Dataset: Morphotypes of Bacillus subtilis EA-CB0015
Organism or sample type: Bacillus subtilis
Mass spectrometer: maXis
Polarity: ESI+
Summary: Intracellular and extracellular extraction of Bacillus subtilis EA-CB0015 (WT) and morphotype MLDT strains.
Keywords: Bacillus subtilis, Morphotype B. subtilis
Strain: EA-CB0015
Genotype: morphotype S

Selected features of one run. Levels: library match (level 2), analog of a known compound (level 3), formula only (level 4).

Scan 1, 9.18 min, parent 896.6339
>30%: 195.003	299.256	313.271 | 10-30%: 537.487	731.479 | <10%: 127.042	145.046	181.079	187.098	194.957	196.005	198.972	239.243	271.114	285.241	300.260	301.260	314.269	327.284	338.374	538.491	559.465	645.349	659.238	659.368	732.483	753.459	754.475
Precursor ion composition C46H90NO15+; no structure assigned.
Assigned peaks: 753.459 C37H69O15+ loss of C9H21N; 731.479 C35H71O15+ loss of C11H19N; 537.487 C34H65O4+; 314.269 C18H36NO3+; 299.256 C18H35O3+; 285.241 C17H33O3+

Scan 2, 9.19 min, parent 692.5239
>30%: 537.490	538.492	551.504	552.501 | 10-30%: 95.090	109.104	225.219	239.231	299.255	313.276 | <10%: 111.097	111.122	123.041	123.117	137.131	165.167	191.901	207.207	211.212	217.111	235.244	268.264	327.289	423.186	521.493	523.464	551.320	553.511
phosphatidylethanolamine; PE 32:0; C37H74NO8P; [M+H]+.
Assigned peaks: 552.501 C34H66NO4+ loss of C3H9O4P; 551.504 C35H67O4+ loss of C2H8NO4P; 537.490 C34H65O4+ loss of C3H10NO4P; 521.493 C34H65O3+ loss of C3H10NO5P; 327.289 C20H39O3+; 313.276 C19H37O3+; 268.264 C17H34NO+; 235.244 C17H31+; 123.117 C9H15+

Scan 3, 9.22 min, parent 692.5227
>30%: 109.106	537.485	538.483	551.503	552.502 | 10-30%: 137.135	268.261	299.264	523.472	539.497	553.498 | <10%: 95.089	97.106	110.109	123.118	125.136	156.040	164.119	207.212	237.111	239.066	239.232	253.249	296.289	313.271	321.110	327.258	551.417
[M+H]+ of PE 32:0, C37H74NO8P (rule-based lipid annotation).
Assigned peaks: 552.502 C34H66NO4+ loss of C3H9O4P; 551.503 C35H67O4+ loss of C2H8NO4P; 538.483 C33H64NO4+ loss of C4H11O4P; 523.472 C33H63O4+ loss of C4H12NO4P; 321.110 C13H22O7P+; 239.066 C8H16O6P+; 237.111 C13H17O4+; 207.212 C15H27+; 123.118 C9H15+

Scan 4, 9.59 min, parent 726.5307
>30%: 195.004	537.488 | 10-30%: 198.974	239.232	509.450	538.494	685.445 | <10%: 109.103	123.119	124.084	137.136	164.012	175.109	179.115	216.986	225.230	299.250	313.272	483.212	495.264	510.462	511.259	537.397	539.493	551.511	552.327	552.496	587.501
[M+NH4]+ of PG 31:0, C37H73O10P (rule-based lipid annotation).
Assigned peaks: 537.488 C34H65O4+ loss of C3H12NO6P; 123.119 C9H15+; 109.103 C8H13+

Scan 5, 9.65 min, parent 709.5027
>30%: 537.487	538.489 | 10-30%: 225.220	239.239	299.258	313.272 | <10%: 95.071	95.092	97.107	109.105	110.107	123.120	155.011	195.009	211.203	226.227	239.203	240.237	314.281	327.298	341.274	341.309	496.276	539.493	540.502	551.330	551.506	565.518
Likely formula C37H73O10P ([M+H]+, ion C37H74O10P+). Likely class: Glycerophospholipids. (p = 0.95).
Assigned peaks: 565.518 C36H69O4+ loss of CH5O6P; 551.506 C35H67O4+ loss of C2H7O6P; 537.487 C34H65O4+ loss of C3H9O6P; 313.272 C19H37O3+; 299.258 C18H35O3+; 239.239 C16H31O+; 225.220 C15H29O+

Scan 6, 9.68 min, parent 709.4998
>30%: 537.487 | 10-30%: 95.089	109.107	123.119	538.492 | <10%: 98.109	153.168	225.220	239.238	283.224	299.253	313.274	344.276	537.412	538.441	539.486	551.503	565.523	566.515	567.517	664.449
Likely formula C37H73O10P ([M+H]+, ion C37H74O10P+). Likely class: Glycerophospholipids. (p = 0.95).
Assigned peaks: 565.523 C36H69O4+ loss of CH5O6P; 551.503 C35H67O4+ loss of C2H7O6P; 537.487 C34H65O4+ loss of C3H9O6P; 313.274 C19H37O3+; 239.238 C16H31O+

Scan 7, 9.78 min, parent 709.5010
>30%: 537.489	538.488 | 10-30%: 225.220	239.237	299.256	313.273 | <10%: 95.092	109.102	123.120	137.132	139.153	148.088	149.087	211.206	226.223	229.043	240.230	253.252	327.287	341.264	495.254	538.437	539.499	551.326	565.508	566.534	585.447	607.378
Likely formula C37H73O10P ([M+H]+, ion C37H74O10P+). Likely class: Glycerophospholipids. (p = 0.93).
Assigned peaks: 537.489 C34H65O4+ loss of C3H9O6P; 313.273 C19H37O3+; 239.237 C16H31O+; 225.220 C15H29O+; 211.206 C14H27O+; 137.132 C10H17+; 109.102 C8H13+

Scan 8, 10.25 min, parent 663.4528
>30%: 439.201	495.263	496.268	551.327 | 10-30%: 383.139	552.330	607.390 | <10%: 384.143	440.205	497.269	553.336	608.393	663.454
[M+H]+ of Tris(2,4-di-tert-butylphenyl)phosphate (C42H63O4P); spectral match. CC(C)(C)c1ccc(OP(=O)(Oc2ccc(C(C)(C)C)cc2C(C)(C)C)Oc2ccc(C(C)(C)C)cc2C(C)(C)C)c(C(C)(C)C)c1.
Assigned peaks: 663.454 precursor; 607.390 C38H56O4P+ loss of C4H8; 551.327 C34H48O4P+ loss of C8H16; 495.263 C30H40O4P+ loss of C12H24; 439.201 C26H32O4P+; 383.139 C22H24O4P+

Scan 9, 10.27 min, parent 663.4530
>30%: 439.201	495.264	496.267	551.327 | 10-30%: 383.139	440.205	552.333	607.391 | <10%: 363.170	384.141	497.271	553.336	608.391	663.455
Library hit: Tris(2,4-di-tert-butylphenyl)phosphate; C42H63O4P; [M+H]+; CC(C)(C)c1ccc(OP(=O)(Oc2ccc(C(C)(C)C)cc2C(C)(C)C)Oc2ccc(C(C)(C)C)cc2C(C)(C)C)c(C(C)(C)C)c1. Compound class: Organic acids and derivatives / Organic phosphoric acids and derivatives.
Assigned peaks: 663.455 precursor; 607.391 C38H56O4P+ loss of C4H8; 551.327 C34H48O4P+ loss of C8H16; 495.264 C30H40O4P+ loss of C12H24; 439.201 C26H32O4P+; 383.139 C22H24O4P+

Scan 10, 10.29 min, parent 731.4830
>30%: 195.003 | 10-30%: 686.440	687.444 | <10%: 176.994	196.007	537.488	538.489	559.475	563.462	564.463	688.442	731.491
Likely formula C37H73O10P ([M+Na]+, ion C37H73NaO10P+). Likely class: Glycerophospholipids. (p = 0.93).
Assigned peaks: 731.491 precursor; 195.003 C3H9NaO6P+

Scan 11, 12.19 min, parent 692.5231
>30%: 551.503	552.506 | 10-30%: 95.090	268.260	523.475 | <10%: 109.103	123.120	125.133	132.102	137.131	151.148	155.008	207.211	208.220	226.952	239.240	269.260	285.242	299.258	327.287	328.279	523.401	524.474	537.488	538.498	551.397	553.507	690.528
[M+H]+ of PE 32:0, C37H74NO8P (rule-based lipid annotation). Only the total of carbons and double bonds is known.
Assigned peaks: 551.503 C35H67O4+ loss of C2H8NO4P; 537.488 C34H65O4+ loss of C3H10NO4P; 523.475 C33H63O4+ loss of C4H12NO4P; 299.258 C18H35O3+; 285.242 C17H33O3+; 207.211 C15H27+

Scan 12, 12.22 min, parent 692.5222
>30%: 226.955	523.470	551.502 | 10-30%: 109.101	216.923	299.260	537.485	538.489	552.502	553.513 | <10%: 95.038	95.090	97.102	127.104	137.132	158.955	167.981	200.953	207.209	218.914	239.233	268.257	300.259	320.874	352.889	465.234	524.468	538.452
Level 3: PE 32:0 | C37H74NO8P | [M+H]+.
Assigned peaks: 552.502 C34H66NO4+ loss of C3H9O4P; 551.502 C35H67O4+ loss of C2H8NO4P; 524.468 C32H62NO4+ loss of C5H13O4P; 299.260 C18H35O3+; 137.132 C10H17+; 109.101 C8H13+; 97.102 C7H13+
